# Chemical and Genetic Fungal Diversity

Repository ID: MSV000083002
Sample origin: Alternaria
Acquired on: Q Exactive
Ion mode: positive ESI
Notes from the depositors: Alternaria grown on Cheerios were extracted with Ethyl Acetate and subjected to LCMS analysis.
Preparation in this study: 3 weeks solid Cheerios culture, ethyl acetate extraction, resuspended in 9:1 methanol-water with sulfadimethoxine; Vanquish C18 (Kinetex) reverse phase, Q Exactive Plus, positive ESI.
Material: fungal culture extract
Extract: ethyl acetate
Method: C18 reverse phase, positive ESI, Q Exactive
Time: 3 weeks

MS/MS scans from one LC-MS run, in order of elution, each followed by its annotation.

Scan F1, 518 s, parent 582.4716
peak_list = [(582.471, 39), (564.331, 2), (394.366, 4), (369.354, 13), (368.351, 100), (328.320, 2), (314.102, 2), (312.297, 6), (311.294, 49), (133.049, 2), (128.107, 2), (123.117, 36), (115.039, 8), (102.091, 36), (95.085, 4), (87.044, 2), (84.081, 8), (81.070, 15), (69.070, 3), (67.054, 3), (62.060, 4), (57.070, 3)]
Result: The ion is C34H64NO6+. Confidence 0.93.
Peak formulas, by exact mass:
  62.060 C2H8NO+
  81.070 C6H9+
  84.081 C5H10N+
  102.091 C5H12NO+
  115.039 C5H7O3+
  123.117 C9H15+
  311.294 C20H39O2+
  368.351 C23H46NO2+
  394.366 C25H48NO2+
  582.471 C34H64NO6+ (precursor)

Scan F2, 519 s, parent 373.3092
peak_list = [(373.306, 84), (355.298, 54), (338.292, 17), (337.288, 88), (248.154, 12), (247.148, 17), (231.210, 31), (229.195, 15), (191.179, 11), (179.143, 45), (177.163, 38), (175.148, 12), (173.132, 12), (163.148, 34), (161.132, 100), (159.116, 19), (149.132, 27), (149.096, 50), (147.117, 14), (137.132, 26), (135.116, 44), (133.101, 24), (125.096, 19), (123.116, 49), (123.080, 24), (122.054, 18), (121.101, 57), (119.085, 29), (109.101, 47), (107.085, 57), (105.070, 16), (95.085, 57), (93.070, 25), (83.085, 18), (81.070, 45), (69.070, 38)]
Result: Not annotated.

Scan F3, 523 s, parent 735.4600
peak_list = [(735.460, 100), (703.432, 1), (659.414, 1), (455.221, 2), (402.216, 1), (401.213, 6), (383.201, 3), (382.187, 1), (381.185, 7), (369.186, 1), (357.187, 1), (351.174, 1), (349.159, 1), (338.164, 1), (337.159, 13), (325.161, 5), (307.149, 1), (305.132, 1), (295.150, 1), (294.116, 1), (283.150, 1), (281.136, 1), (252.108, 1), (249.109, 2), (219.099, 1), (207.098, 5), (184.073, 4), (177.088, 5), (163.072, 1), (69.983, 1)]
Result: Unassigned.

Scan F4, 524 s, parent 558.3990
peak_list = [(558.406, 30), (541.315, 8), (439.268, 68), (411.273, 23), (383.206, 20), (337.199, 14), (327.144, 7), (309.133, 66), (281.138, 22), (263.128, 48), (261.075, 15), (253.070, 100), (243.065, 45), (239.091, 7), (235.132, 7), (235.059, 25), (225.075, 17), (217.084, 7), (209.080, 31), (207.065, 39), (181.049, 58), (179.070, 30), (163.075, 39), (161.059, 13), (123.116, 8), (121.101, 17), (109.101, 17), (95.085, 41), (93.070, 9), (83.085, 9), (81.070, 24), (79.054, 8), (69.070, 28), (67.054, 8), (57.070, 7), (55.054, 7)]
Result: Ion C30H56NO8+, likely [M+NH4]+ of C30H52O8; structure open. Class: Carboxylic acids and derivatives. Confidence 0.91.
Peak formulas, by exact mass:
  55.054 C4H7+
  57.070 C4H9+
  67.054 C5H7+
  69.070 C5H9+
  79.054 C6H7+
  81.070 C6H9+
  83.085 C6H11+
  93.070 C7H9+
  95.085 C7H11+
  109.101 C8H13+
  121.101 C9H13+
  123.116 C9H15+
  161.059 C10H9O2+
  163.075 C10H11O2+
  179.070 C10H11O3+
  181.049 C9H9O4+
  207.065 C11H11O4+
  209.080 C11H13O4+
  225.075 C11H13O5+
  235.059 C12H11O5+
  235.132 C14H19O3+
  239.091 C12H15O5+
  243.065 C14H11O4+
  253.070 C12H13O6+
  261.075 C14H13O5+
  263.128 C15H19O4+
  281.138 C15H21O5+
  411.273 C23H39O6+
  558.406 C30H56NO8+ (precursor)

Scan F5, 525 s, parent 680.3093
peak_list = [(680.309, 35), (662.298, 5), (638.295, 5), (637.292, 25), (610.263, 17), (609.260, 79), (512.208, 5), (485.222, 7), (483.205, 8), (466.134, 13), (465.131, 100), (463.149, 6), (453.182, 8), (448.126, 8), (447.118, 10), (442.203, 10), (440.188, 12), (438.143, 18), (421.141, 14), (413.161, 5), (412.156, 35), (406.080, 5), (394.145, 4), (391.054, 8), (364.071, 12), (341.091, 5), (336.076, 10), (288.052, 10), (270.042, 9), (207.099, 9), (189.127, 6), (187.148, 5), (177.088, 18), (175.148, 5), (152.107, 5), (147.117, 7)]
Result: Unassigned.

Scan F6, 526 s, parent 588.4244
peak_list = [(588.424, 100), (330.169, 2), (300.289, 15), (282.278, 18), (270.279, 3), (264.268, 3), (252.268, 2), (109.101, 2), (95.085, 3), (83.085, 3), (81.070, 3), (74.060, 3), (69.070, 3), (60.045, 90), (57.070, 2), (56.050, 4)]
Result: Ion formula probably C35H58NO6+. Confidence 0.81.
Peak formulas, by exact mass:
  56.050 C3H6N+
  60.045 C2H6NO+
  282.278 C18H36NO+
  300.289 C18H38NO2+
  588.424 C35H58NO6+ (precursor)

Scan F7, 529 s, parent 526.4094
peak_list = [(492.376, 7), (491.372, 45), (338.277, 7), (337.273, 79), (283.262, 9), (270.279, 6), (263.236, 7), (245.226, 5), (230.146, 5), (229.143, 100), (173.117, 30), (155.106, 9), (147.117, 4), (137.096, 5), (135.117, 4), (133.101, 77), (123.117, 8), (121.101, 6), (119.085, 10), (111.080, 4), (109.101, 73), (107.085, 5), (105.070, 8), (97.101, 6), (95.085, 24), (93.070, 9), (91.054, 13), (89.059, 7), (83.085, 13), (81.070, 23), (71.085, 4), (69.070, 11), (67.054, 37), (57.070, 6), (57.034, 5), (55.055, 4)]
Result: The ion is C30H56NO6+. Confidence 0.99.
Peak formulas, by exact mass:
  55.055 C4H7+
  57.034 C3H5O+
  57.070 C4H9+
  67.054 C5H7+
  69.070 C5H9+
  81.070 C6H9+
  83.085 C6H11+
  91.054 C7H7+
  93.070 C7H9+
  95.085 C7H11+
  97.101 C7H13+
  105.070 C8H9+
  107.085 C8H11+
  109.101 C8H13+
  111.080 C7H11O+
  119.085 C9H11+
  121.101 C9H13+
  123.117 C9H15+
  133.101 C10H13+
  135.117 C10H15+
  137.096 C9H13O+
  147.117 C11H15+
  155.106 C9H15O2+
  173.117 C9H17O3+
  229.143 C12H21O4+
  245.226 C18H29+
  263.236 C18H31O+
  270.279 C17H36NO+
  283.262 C18H35O2+
  337.273 C21H37O3+
  491.372 C30H51O5+

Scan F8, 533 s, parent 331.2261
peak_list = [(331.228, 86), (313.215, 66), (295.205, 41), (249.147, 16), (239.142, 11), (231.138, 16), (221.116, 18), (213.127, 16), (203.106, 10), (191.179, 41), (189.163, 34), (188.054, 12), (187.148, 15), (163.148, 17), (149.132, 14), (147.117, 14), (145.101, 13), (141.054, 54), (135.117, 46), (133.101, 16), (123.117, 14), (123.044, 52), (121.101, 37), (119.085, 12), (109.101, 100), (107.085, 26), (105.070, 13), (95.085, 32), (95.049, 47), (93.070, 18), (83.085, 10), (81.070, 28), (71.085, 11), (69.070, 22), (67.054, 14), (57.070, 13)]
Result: No annotation.

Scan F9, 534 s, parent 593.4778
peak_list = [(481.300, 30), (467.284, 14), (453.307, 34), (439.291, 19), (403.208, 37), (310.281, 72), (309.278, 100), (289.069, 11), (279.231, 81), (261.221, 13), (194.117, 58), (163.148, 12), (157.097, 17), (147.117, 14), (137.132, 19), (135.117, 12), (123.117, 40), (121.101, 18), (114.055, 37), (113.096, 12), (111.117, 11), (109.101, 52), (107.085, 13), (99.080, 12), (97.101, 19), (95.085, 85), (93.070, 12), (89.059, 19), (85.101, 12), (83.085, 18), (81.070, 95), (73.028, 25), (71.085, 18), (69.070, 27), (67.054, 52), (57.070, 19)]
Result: The ion is C36H65O6+. Confidence 0.94.
Peak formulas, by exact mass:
  57.070 C4H9+
  67.054 C5H7+
  69.070 C5H9+
  71.085 C5H11+
  73.028 C3H5O2+
  81.070 C6H9+
  83.085 C6H11+
  85.101 C6H13+
  93.070 C7H9+
  95.085 C7H11+
  97.101 C7H13+
  99.080 C6H11O+
  107.085 C8H11+
  109.101 C8H13+
  111.117 C8H15+
  113.096 C7H13O+
  121.101 C9H13+
  123.117 C9H15+
  135.117 C10H15+
  137.132 C10H17+
  147.117 C11H15+
  163.148 C12H19+
  261.221 C18H29O+
  279.231 C18H31O2+
  309.278 C20H37O2+

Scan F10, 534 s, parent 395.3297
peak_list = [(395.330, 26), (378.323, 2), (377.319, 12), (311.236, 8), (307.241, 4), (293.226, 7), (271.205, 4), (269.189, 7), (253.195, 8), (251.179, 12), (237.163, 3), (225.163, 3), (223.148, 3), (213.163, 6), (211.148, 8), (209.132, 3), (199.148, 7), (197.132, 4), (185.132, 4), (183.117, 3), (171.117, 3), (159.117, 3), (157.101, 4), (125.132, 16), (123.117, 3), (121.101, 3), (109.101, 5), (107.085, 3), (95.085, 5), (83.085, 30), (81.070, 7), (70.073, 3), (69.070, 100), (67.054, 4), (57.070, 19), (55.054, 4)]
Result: The ion is C28H43O+. Class: Steroids and steroid derivatives. Confidence 1.00.
Peak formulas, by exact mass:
  57.070 C4H9+
  69.070 C5H9+
  81.070 C6H9+
  83.085 C6H11+
  95.085 C7H11+
  109.101 C8H13+
  125.132 C9H17+
  199.148 C15H19+
  211.148 C16H19+
  213.163 C16H21+
  251.179 C19H23+
  253.195 C19H25+
  269.189 C19H25O+
  293.226 C22H29+
  307.241 C23H31+
  311.236 C22H31O+
  377.319 C28H41+
  395.330 C28H43O+ (precursor)

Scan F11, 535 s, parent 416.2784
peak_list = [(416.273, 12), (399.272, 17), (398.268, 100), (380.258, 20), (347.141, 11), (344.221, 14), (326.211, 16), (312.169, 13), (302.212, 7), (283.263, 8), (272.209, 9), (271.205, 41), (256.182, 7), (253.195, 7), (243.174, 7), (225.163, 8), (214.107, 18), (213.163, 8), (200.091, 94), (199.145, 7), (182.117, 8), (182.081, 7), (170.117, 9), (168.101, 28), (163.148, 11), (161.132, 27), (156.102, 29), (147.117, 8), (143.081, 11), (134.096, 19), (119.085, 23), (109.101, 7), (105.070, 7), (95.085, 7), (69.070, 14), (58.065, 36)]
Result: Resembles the [M+H]+ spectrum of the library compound (CCC(C)c1c(O)c(C(=O)C2C3C(C)CC(C)CC3C=CC2C2(C)OC2C)c(O)n1C, m/z 430.2952); the precursor differs by -CH2. So [M+H]+ of C25H37NO4. The scaffold is a hypothesis.
Peak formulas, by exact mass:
  69.070 C5H9+
  95.085 C7H11+
  105.070 C8H9+
  109.101 C8H13+
  119.085 C9H11+
  147.117 C11H15+
  156.102 C8H14NO2+
  161.132 C12H17+
  163.148 C12H19+
  168.101 C9H14NO2+
  170.117 C9H16NO2+
  182.081 C9H12NO3+
  182.117 C10H16NO2+
  200.091 C9H14NO4+
  213.163 C16H21+
  214.107 C10H16NO4+
  225.163 C17H21+
  243.174 C17H23O+
  326.211 C21H28NO2+
  344.221 C21H30NO3+
  380.258 C25H34NO2+
  398.268 C25H36NO3+

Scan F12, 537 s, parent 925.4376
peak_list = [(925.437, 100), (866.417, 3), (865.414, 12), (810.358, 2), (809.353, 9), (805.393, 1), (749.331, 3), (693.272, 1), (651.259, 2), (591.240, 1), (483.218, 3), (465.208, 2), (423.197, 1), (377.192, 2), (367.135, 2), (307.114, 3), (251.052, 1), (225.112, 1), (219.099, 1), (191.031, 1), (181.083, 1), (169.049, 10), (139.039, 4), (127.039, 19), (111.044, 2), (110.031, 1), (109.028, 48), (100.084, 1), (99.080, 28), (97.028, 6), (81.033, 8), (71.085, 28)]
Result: Ion C44H70NaO19+, likely [M+Na]+ of C44H70O19; structure open. Confidence 0.91.
Peak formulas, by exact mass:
  71.085 C5H11+
  81.033 C5H5O+
  97.028 C5H5O2+
  99.080 C6H11O+
  109.028 C6H5O2+
  127.039 C6H7O3+
  139.039 C7H7O3+
  169.049 C8H9O4+
  307.114 C14H20NaO6+
  465.208 C22H34NaO9+
  483.218 C22H36NaO10+
  809.353 C38H58NaO17+
  925.437 C44H70NaO19+ (precursor)

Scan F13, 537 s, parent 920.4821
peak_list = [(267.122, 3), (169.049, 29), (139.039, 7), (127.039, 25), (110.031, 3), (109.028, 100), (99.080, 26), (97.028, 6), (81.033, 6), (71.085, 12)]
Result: Ion C44H74NO19+, likely [M+NH4]+ of C44H70O19; structure open. Class: Saccharolipids. Confidence 0.93.
Peak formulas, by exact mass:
  71.085 C5H11+
  81.033 C5H5O+
  97.028 C5H5O2+
  99.080 C6H11O+
  109.028 C6H5O2+
  127.039 C6H7O3+
  139.039 C7H7O3+
  169.049 C8H9O4+

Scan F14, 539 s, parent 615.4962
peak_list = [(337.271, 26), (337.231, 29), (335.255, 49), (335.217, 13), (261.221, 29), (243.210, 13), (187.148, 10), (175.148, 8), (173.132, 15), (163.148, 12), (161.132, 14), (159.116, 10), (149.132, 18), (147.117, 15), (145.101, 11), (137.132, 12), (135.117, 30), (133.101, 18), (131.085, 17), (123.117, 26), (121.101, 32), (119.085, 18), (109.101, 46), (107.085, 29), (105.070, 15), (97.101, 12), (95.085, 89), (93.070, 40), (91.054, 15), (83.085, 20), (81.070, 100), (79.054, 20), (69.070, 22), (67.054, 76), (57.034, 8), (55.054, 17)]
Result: The ion is C39H67O5+. Confidence 0.98.
Peak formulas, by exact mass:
  55.054 C4H7+
  57.034 C3H5O+
  67.054 C5H7+
  69.070 C5H9+
  79.054 C6H7+
  81.070 C6H9+
  83.085 C6H11+
  91.054 C7H7+
  93.070 C7H9+
  95.085 C7H11+
  97.101 C7H13+
  105.070 C8H9+
  107.085 C8H11+
  109.101 C8H13+
  119.085 C9H11+
  121.101 C9H13+
  123.117 C9H15+
  131.085 C10H11+
  133.101 C10H13+
  135.117 C10H15+
  137.132 C10H17+
  145.101 C11H13+
  147.117 C11H15+
  149.132 C11H17+
  159.116 C12H15+
  161.132 C12H17+
  163.148 C12H19+
  173.132 C13H17+
  175.148 C13H19+
  187.148 C14H19+
  243.210 C18H27+
  261.221 C18H29O+

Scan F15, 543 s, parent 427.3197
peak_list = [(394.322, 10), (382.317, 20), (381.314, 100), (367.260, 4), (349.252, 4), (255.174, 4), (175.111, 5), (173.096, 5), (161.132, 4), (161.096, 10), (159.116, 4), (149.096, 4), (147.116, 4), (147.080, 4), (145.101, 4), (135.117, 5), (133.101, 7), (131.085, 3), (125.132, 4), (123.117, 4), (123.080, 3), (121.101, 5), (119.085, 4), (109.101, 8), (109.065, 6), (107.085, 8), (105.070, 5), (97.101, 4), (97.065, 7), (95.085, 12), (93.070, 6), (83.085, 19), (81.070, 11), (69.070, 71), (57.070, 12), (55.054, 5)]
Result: The ion is C28H43O3+. Class: Steroids and steroid derivatives. Confidence 0.99.
Peak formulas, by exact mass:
  55.054 C4H7+
  57.070 C4H9+
  69.070 C5H9+
  81.070 C6H9+
  83.085 C6H11+
  93.070 C7H9+
  95.085 C7H11+
  97.065 C6H9O+
  105.070 C8H9+
  107.085 C8H11+
  109.065 C7H9O+
  109.101 C8H13+
  119.085 C9H11+
  121.101 C9H13+
  133.101 C10H13+
  135.117 C10H15+
  145.101 C11H13+
  149.096 C10H13O+
  159.116 C12H15+
  161.096 C11H13O+
  161.132 C12H17+
  173.096 C12H13O+
  175.111 C12H15O+
  381.314 C27H41O+

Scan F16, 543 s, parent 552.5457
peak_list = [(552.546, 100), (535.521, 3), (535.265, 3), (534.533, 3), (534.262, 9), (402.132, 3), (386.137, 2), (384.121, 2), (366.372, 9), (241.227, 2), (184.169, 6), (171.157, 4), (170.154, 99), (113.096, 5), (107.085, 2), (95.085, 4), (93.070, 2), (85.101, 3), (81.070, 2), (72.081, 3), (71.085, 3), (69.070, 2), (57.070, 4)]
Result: Ion C34H70N3O2+, likely [M+H]+ of C34H69N3O2; structure open. Class: Fatty Acyls. Confidence 0.78.
Peak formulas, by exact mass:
  113.096 C7H13O+
  170.154 C10H20NO+
  184.169 C11H22NO+
  366.372 C24H48NO+
  552.546 C34H70N3O2+ (precursor)
Possible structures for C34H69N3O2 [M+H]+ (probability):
  12% CCCCCCCCCCCCCCCCCCCC(=O)NCCCCNCCCNC(=O)CCCCCC (in silico)
  88% other

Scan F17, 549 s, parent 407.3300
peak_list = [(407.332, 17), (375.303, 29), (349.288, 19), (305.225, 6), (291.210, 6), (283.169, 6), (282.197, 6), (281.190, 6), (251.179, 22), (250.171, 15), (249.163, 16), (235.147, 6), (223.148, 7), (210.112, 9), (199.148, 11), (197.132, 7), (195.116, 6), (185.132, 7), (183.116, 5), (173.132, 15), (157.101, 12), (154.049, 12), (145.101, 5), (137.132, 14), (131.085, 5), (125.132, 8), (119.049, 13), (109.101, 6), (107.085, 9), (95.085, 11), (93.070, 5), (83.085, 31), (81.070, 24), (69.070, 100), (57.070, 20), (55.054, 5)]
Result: The ion is C29H43O+. Class: Steroids and steroid derivatives. Confidence 0.97.
Peak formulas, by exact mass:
  55.054 C4H7+
  57.070 C4H9+
  69.070 C5H9+
  81.070 C6H9+
  83.085 C6H11+
  93.070 C7H9+
  95.085 C7H11+
  107.085 C8H11+
  109.101 C8H13+
  119.049 C8H7O+
  125.132 C9H17+
  131.085 C10H11+
  137.132 C10H17+
  145.101 C11H13+
  157.101 C12H13+
  173.132 C13H17+
  183.116 C14H15+
  185.132 C14H17+
  195.116 C15H15+
  197.132 C15H17+
  199.148 C15H19+
  223.148 C17H19+
  235.147 C18H19+
  249.163 C19H21+
  250.171 C19H22+•
  251.179 C19H23+
  281.190 C20H25O+
  291.210 C22H27+
  305.225 C23H29+
  349.288 C26H37+
  375.303 C28H39+
  407.332 C29H43O+ (precursor)
Possible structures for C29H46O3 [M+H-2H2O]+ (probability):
  22% COC1C=C2C(=CCC3(C)C2CCC3C(C)C=CC(C)C(C)C)C2(C)CCC(O)CC12O
  8% COC1C2=C3CCC(C(C)C=CC(C)C(C)C)C3(C)CCC2C2(C)CCC(O)CC23OC13
  70% other

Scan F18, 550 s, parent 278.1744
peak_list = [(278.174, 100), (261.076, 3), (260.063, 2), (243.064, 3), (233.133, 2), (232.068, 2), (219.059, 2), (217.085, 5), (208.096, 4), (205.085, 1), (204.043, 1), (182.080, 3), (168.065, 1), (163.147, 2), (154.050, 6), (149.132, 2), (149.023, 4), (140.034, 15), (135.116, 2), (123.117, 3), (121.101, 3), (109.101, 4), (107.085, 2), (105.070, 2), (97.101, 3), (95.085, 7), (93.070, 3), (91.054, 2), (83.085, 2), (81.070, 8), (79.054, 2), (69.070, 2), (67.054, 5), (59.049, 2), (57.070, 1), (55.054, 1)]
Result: Ion C16H24NO3+, likely [M+H]+ of C16H23NO3; structure open. Confidence 0.98.
Peak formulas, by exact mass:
  55.054 C4H7+
  57.070 C4H9+
  59.049 C3H7O+
  67.054 C5H7+
  69.070 C5H9+
  79.054 C6H7+
  81.070 C6H9+
  83.085 C6H11+
  91.054 C7H7+
  93.070 C7H9+
  95.085 C7H11+
  97.101 C7H13+
  105.070 C8H9+
  107.085 C8H11+
  109.101 C8H13+
  121.101 C9H13+
  123.117 C9H15+
  135.116 C10H15+
  140.034 C6H6NO3+
  149.023 C8H5O3+
  149.132 C11H17+
  154.050 C7H8NO3+
  163.147 C12H19+
  168.065 C8H10NO3+
  182.080 C9H12NO3+
  205.085 C12H13O3+
  208.096 C11H14NO3+
  278.174 C16H24NO3+ (precursor)
Possible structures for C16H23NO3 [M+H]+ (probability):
  18% Cordypyridone B, C=CC1(C)CC(C)CC(C)C1c1c(O)ccn(O)c1=O
  8% CC1CC(C)C2c3c(ccn(O)c3=O)OC(C)C2(C)C1
  4% Asperpyridone A, COn1ccc2c(c1=O)C1C(C)CC(C)CC1C(C)O2
  4% Hypocrellutin A, CC1CC(C)C2c3c(ccn(O)c3=O)OC(C)(C1)C2C
  3% Methyl pyridoxatin, C=CC1CC(C)CC(C)C1c1c(O)ccn(OC)c1=O
  63% other
